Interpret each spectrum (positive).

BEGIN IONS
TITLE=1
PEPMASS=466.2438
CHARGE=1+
173.0597 11 C11H9O2+
311.1639 20
328.1905 34 C20H26NO3+
329.1747 8 C20H25O4+
346.2011 28 C20H28NO4+
356.1855 7 C21H26NO4+
374.1956 7 C21H28NO5+ loss of C3H8O3
420.2378 22 C23H34NO6+ loss of CH2O2
448.2324 17 C24H34NO7+ loss of H2O
466.2432 100 precursor
END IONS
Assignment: Ion C24H36NO8+, likely [M+H]+ of C24H35NO8; structure open. RT 4.9 min.

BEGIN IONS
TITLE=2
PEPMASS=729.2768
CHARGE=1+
153.0546 83 C8H9O3+
167.0703 32 C9H11O3+
187.0754 9 C12H11O2+
307.0963 47 C19H15O4+
309.1115 10 C19H17O4+
325.1071 13 C19H17O5+
339.1226 100 C20H19O5+
341.1386 18 C20H21O5+
351.1225 33 C21H19O5+
357.1329 13 C20H21O6+
END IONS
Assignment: Ion formula C37H45O15+; adduct and structure open. RT 4.9 min.

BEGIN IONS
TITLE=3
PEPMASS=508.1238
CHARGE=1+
162.0551 5 C9H8NO2+
415.0818 2
433.0915 6 C24H17O8+ loss of C2H5NO2
435.1071 3
447.1091 2
462.1184 100 C25H20NO8+ loss of CH2O2
464.1334 5 C25H22NO8+ loss of CO2
508.1241 64 precursor
END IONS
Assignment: Precursor ion composition C26H22NO10+; no structure assigned. RT 4.9 min.

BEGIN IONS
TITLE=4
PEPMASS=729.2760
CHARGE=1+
153.0546 69 C8H9O3+
167.0703 28 C9H11O3+
175.0754 9 C11H11O2+
216.0780 10 C13H12O3+•
307.0965 42 C19H15O4+
309.1117 11 C19H17O4+
319.0963 9 C20H15O4+
339.1227 100 C20H19O5+
341.1383 15 C20H21O5+
351.1226 29 C21H19O5+
END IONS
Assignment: Ion formula C37H45O15+; adduct and structure open. RT 4.9 min.

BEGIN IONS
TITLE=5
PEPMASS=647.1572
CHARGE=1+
185.0418 2
323.0524 28 C16H12NaO6+
347.0950 5 C12H20NaO10+
485.1052 100 C22H22NaO11+
647.1580 37 precursor
END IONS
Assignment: Ion C28H32NaO16+, likely [M+Na]+ of C28H32O16; structure open. RT 4.9 min.

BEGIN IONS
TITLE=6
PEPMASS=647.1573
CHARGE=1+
285.1231 2
323.0526 30 C16H12NaO6+
347.0947 5 C12H20NaO10+
485.1053 100 C22H22NaO11+
647.1575 42 precursor
END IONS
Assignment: Ion C28H32NaO16+, likely [M+Na]+ of C28H32O16; structure open. RT 4.9 min.

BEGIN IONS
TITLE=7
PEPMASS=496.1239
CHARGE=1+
135.0440 12 C8H7O2+
297.0390 11 C16H9O6+
387.0862 13 C23H15O6+
405.0958 9 C23H17O7+ loss of C2H5NO3
415.0809 13 C24H15O7+ loss of CH7NO3
433.0916 83 C24H17O8+ loss of CH5NO2
450.1189 9 C24H20NO8+ loss of CH2O2
461.0861 7 C25H17O9+ loss of H2O + NH3
479.0970 30 C25H19O10+ loss of NH3
496.1236 100 precursor
END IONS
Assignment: Ion C25H22NO10+, likely [M+H]+ of C25H21NO10; structure open. RT 5.0 min.

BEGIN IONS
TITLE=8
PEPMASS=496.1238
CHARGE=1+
135.0441 12 C8H7O2+
297.0392 9 C16H9O6+
387.0857 13 C23H15O6+
405.0962 9 C23H17O7+ loss of C2H5NO3
415.0812 14 C24H15O7+ loss of CH7NO3
433.0917 86 C24H17O8+ loss of CH5NO2
450.1187 9 C24H20NO8+ loss of CH2O2
461.0861 7 C25H17O9+ loss of H2O + NH3
479.0972 29 C25H19O10+ loss of NH3
496.1237 100 precursor
END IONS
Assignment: Ion C25H22NO10+, likely [M+H]+ of C25H21NO10; structure open. RT 5.0 min.

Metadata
Source: Baptisia
Acquired on: Orbitrap Fusion
Sample: setting: botanical garden, adult live plants
Project: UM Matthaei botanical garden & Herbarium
Tags: Plant peptides
Repository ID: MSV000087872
